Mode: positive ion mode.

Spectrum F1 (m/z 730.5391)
184.0726 <7%> "C5H15NO4P+"
279.2681 <3%>
589.5190 <100%> "C38H69O4+"
609.5256 <46%>
712.6011 <3%>
730.5430 <84%> "C40H77NO8P+ precursor"
-> Ion formula C40H77NO8P+; adduct and structure open. Class: Glycerophospholipids. Confidence 0.93. RT 6.7 min.

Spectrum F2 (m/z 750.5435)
266.2842 <8%> "C18H36N+"
279.2684 <9%> "C19H35O+"
356.2952 <3%>
361.2738 <32%> "C23H37O3+"
364.2605 <73%> "C18H39NO4P+"
386.0724 <3%>
387.2886 <100%> "C25H39O3+"
390.2768 <24%>
420.2880 <2%>
438.2986 <5%> "C21H45NO6P+"
484.2819 <3%>
510.2983 <15%> "C27H45NO6P+"
609.5231 <54%> "C41H69O3+"
732.5335 <12%> "C43H75NO6P+ (loss of H2O)"
748.1744 <4%>
750.5427 <58%> "C43H77NO7P+ precursor"
-> Likely formula C43H76NO7P ([M+H]+, ion C43H77NO7P+). Class: Glycerophospholipids. Confidence 0.98. RT 6.7 min.

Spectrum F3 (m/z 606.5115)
261.2190 <3%>
263.2336 <3%>
279.2705 <7%>
307.2263 <4%> "C19H31O3+"
309.2404 <14%> "C19H33O3+"
311.2562 <7%> "C19H35O3+"
335.2559 <11%> "C21H35O3+"
337.2729 <28%> "C21H37O3+"
339.2931 <6%>
467.2465 <4%>
510.2967 <100%>
559.5096 <64%>
571.4703 <32%> "C37H63O4+ (loss of H2O + NH3)"
589.4495 <2%>
589.4846 <27%> "C37H65O5+ (loss of NH3)"
606.5137 <32%> "C37H68NO5+ precursor"
-> DG 34:4, C37H64O5, [M+NH4]+; diacylglycerol by its class-specific fragments. RT 6.8 min.

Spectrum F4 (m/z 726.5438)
292.2996 <1%>
337.2744 <35%> "C21H37O3+"
339.2900 <25%> "C21H39O3+"
388.2614 <14%>
390.2771 <18%>
460.2810 <2%> "C23H43NO6P+"
462.2979 <2%> "C23H45NO6P+"
585.5247 <19%> "C39H69O3+"
627.5333 <3%> "C41H71O4+ (loss of H6NO3P)"
708.5305 <2%> "C41H75NO6P+ (loss of H2O)"
724.2444 <1%>
726.5428 <100%> "C41H77NO7P+ precursor"
-> Ion formula C41H77NO7P+; adduct and structure open. Class: Glycerophospholipids. Confidence 1.00. RT 6.8 min.

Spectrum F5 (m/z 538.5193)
149.0461 <3%>
252.2670 <12%> "C17H34N+"
264.2704 <100%>
281.0523 <4%>
282.2807 <13%> "C18H36NO+"
283.0470 <6%>
299.0626 <5%>
417.0428 <8%>
490.5093 <5%>
502.4998 <9%> "C34H64NO+ (loss of 2 H2O)"
505.1095 <5%>
520.5100 <87%> "C34H66NO2+ (loss of H2O)"
521.1365 <10%>
-> ceramide; Cer 18:1;O2/16:0; C34H67NO3; [M+H]+. Double-bond positions are not determined. RT 6.8 min.

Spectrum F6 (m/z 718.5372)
184.0732 <48%> "C5H15NO4P+"
264.2677 <3%>
520.5095 <6%> "C34H66NO2+"
577.5190 <100%> "C37H69O4+"
688.5266 <6%> "C38H75NO7P+ (loss of CH2O)"
-> Ion formula C39H77NO8P+; adduct and structure open. Class: Glycerophospholipids. Confidence 0.99. RT 6.8 min.

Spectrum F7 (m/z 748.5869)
184.0734 <36%> "C5H15NO4P+"
364.2615 <2%>
385.2727 <5%>
577.5197 <34%> "C37H69O4+"
607.5054 <1%>
688.5259 <1%>
718.5723 <51%> "C40H81NO7P+ (loss of CH2O)"
748.5854 <100%> "C41H83NO8P+ precursor"
-> PC 33:0, C41H82NO8P, [M+H]+; phosphatidylcholine by its class-specific fragments. Sum composition; the individual chains are not resolved. RT 6.8 min.

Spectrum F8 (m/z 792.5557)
267.2695 <3%>
310.3116 <2%>
341.3062 <9%> "C21H41O3+"
354.2802 <7%> "C24H36NO+"
385.2746 <6%> "C25H37O3+"
464.3141 <2%>
482.3246 <3%>
649.4783 <7%>
651.5331 <100%> "C43H71O4+"
652.3745 <5%>
652.6119 <26%>
652.8260 <7%>
652.8569 <4%>
653.0103 <10%>
653.2101 <7%>
653.4063 <5%>
653.6025 <3%>
790.0483 <4%>
790.6112 <2%>
792.5527 <40%> "C45H79NO8P+ precursor"
-> Lipid: PE 40:6 (C45H78NO8P, [M+H]+). RT 6.9 min.

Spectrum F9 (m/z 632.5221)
163.1111 <3%>
165.0910 <17%> "C10H13O2+"
177.0911 <2%>
191.1086 <3%>
205.1228 <4%> "C13H17O2+"
261.2209 <3%>
335.2568 <16%> "C21H35O3+"
337.2726 <22%> "C21H37O3+"
339.2904 <4%>
429.3733 <100%> "C29H49O2+"
597.4866 <22%> "C39H65O4+ (loss of H2O + NH3)"
615.4965 <26%> "C39H67O5+ (loss of NH3)"
632.5270 <28%> "C39H70NO5+ precursor"
-> Lipid: DG 18:2_18:3 (C39H66O5, [M+NH4]+). RT 6.9 min.

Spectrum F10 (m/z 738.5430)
203.1793 <2%>
280.3010 <2%>
361.2746 <42%> "C23H37O3+"
378.2772 <25%>
484.2822 <3%> "C25H43NO6P+"
597.5241 <11%> "C40H69O3+"
651.5352 <66%>
720.5309 <1%>
738.5443 <100%> "C42H77NO7P+ precursor"
-> Likely formula C42H76NO7P ([M+H]+, ion C42H77NO7P+). Class: Glycerophospholipids. Confidence 0.99. RT 6.9 min.

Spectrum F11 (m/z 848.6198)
184.0730 <22%> "C5H15NO4P+"
650.5181 <4%>
677.5483 <2%>
760.5880 <2%>
774.5143 <4%> "C45H75O8P+•"
774.6006 <2%>
775.6003 <23%> "C47H84O6P+ (loss of C2H3NO2)"
789.4808 <1%>
789.6104 <2%>
790.4860 <1%>
790.5766 <1%>
790.6133 <2%>
809.5821 <2%>
818.6053 <20%> "C48H85NO7P+ (loss of CH2O)"
833.5886 <34%> "C48H84NO8P+•"
848.6174 <100%> "C49H87NO8P+ precursor"
-> Precursor ion composition C49H87NO8P+; no structure assigned. RT 7.0 min.

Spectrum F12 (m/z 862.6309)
184.0735 <18%> "C5H15NO4P+"
627.5326 <6%> "C41H71O4+"
768.5566 <5%> "C43H79NO8P+ (loss of C7H10)"
813.6190 <14%>
825.6268 <1%>
826.6198 <25%>
859.9004 <1%>
862.6329 <100%> "C50H89NO8P+ precursor"
-> phosphatidylcholine; PC 42:6; C50H88NO8P; [M+H]+. RT 7.0 min.

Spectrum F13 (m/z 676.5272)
266.2849 <2%>
279.2677 <2%>
285.2433 <4%> "C17H33O3+"
313.2749 <61%> "C19H37O3+"
364.2613 <30%>
392.2940 <2%>
436.2825 <3%> "C21H43NO6P+"
438.2983 <1%>
535.5094 <12%> "C35H67O3+"
616.1755 <1%>
623.5439 <2%>
653.5516 <39%>
658.5192 <2%>
665.5286 <14%>
676.5292 <100%> "C37H75NO7P+ precursor"
-> Likely formula C37H74NO7P ([M+H]+, ion C37H75NO7P+). Class: Glycerophospholipids. Confidence 0.99. RT 7.0 min.

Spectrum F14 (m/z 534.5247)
195.0361 <4%>
252.2681 <11%> "C17H34N+"
264.2683 <93%> "C18H34N+"
270.2775 <2%>
282.2791 <17%> "C18H36NO+"
504.5137 <5%> "C34H66NO+ (loss of CH2O)"
516.5142 <16%> "C35H66NO+ (loss of H2O)"
534.5236 <100%> "C35H68NO2+ precursor"
-> Ion formula C35H68NO2+; adduct and structure open. Class: Sphingolipids. Confidence 1.00. RT 7.1 min.

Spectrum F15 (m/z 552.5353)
252.2688 <10%> "C17H34N+"
264.2683 <100%> "C18H34N+"
270.2785 <3%>
282.2795 <16%> "C18H36NO+"
504.5138 <5%> "C34H66NO+ (loss of CH4O2)"
516.5141 <16%> "C35H66NO+ (loss of 2 H2O)"
534.5239 <87%> "C35H68NO2+ (loss of H2O)"
552.5349 <20%> "C35H70NO3+ precursor"
-> Level 3: Cer 18:1;O2/17:0 | C35H69NO3 | [M+H]+. RT 7.1 min.

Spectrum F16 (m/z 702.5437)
257.2476 <1%>
266.2835 <1%>
279.2680 <1%>
292.2995 <2%>
305.2834 <1%>
313.2736 <49%> "C19H37O3+"
337.2752 <3%> "C21H37O3+"
339.2892 <36%> "C21H39O3+"
364.2611 <17%>
390.2768 <29%> "C20H41NO4P+"
436.2817 <3%> "C21H43NO6P+"
462.2968 <2%> "C23H45NO6P+"
561.5240 <22%> "C37H69O3+"
610.5892 <4%>
665.5156 <1%>
682.5417 <4%>
684.5323 <3%> "C39H75NO6P+ (loss of H2O)"
700.3199 <1%>
702.5420 <100%> "C39H77NO7P+ precursor"
-> Ion formula C39H77NO7P+; adduct and structure open. Class: Glycerophospholipids. Confidence 1.00. RT 7.1 min.

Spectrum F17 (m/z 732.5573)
184.0721 <34%> "C5H15NO4P+"
185.0740 <3%>
239.2389 <2%>
257.2480 <4%> "C16H33O2+"
265.2516 <3%>
266.2833 <7%> "C18H36N+"
279.2674 <3%>
292.2990 <8%> "C20H38N+"
305.2817 <2%>
313.2731 <100%> "C19H37O3+"
339.2889 <75%> "C21H39O3+"
364.2602 <23%> "C18H39NO4P+"
385.2730 <2%>
387.2891 <7%> "C25H39O3+"
390.2746 <41%> "C20H41NO4P+"
561.5233 <29%> "C37H69O3+"
591.5342 <64%> "C38H71O4+"
684.5319 <5%> "C39H75NO6P+ (loss of CH4O2)"
702.5423 <90%> "C39H77NO7P+ (loss of CH2O)"
715.5217 <2%>
-> Ion formula C40H79NO8P+; adduct and structure open. Class: Glycerophospholipids. Confidence 0.97. RT 7.1 min.

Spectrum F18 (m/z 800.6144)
184.0735 <17%> "C5H15NO4P+"
294.3167 <2%> "C20H40N+"
307.3005 <1%> "C21H39O+"
385.2748 <14%> "C25H37O3+"
392.2937 <6%>
635.5402 <1%>
659.5339 <1%> "C38H76O6P+"
757.5063 <2%>
776.5594 <1%>
798.0844 <1%>
800.6138 <100%> "C45H87NO8P+ precursor"
-> Formula only (level 4): ion C45H87NO8P+; adduct uncertain. RT 7.2 min.

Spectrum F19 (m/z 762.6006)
86.0978 <1%>
184.0736 <33%> "C5H15NO4P+"
510.3551 <1%>
579.5379 <1%>
759.6335 <2%>
760.1934 <4%>
762.6018 <100%> "C42H85NO8P+ precursor"
-> Lipid: PC 34:0 (C42H84NO8P, [M+H]+). RT 7.3 min.

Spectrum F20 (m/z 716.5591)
135.1223 <2%>
239.2416 <1%>
265.2502 <2%>
293.2817 <3%> "C20H37O+"
308.2905 <2%>
311.2563 <3%> "C19H35O3+"
313.2725 <3%> "C19H37O3+"
327.2860 <2%>
339.2877 <52%> "C21H39O3+"
353.3026 <5%> "C22H41O3+"
378.2733 <21%>
390.2849 <2%>
404.2896 <2%> "C21H43NO4P+"
406.3057 <2%>
462.2937 <4%>
510.2985 <16%>
523.4715 <31%> "C33H63O4+"
523.6000 <2%>
575.4955 <2%>
575.5359 <8%> "C38H71O3+"
575.5569 <2%>
698.5485 <2%> "C40H77NO6P+ (loss of H2O)"
698.5767 <2%>
716.5568 <100%> "C40H79NO7P+ precursor"
-> Ion formula C40H79NO7P+; adduct and structure open. Class: Glycerophospholipids. Confidence 0.98. RT 7.3 min.

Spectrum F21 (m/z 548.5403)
252.2689 <11%> "C17H34N+"
264.2691 <91%> "C18H34N+"
282.2797 <16%> "C18H36NO+"
284.2946 <3%>
518.5295 <5%> "C35H68NO+ (loss of CH2O)"
530.5300 <16%> "C36H68NO+ (loss of H2O)"
548.5396 <100%> "C36H70NO2+ precursor"
-> Ion formula C36H70NO2+; adduct and structure open. Class: Sphingolipids. Confidence 1.00. RT 7.4 min.

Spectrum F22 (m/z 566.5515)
252.2687 <11%> "C17H34N+"
264.2685 <100%> "C18H34N+"
282.2793 <16%> "C18H36NO+"
284.2946 <3%>
518.5297 <5%> "C35H68NO+ (loss of CH4O2)"
530.5297 <17%> "C36H68NO+ (loss of 2 H2O)"
548.5391 <85%> "C36H70NO2+ (loss of H2O)"
566.5507 <20%> "C36H72NO3+ precursor"
-> Level 3: Cer 18:1;O2/18:0 | C36H71NO3 | [M+H]+. RT 7.4 min.

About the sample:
Species: Rattus norvegicus
Preparation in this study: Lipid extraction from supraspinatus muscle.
Health: rotator cuff tear
Time: 0 days after surgery
Material: supraspinatus muscle
Setting: right shoulder
Project: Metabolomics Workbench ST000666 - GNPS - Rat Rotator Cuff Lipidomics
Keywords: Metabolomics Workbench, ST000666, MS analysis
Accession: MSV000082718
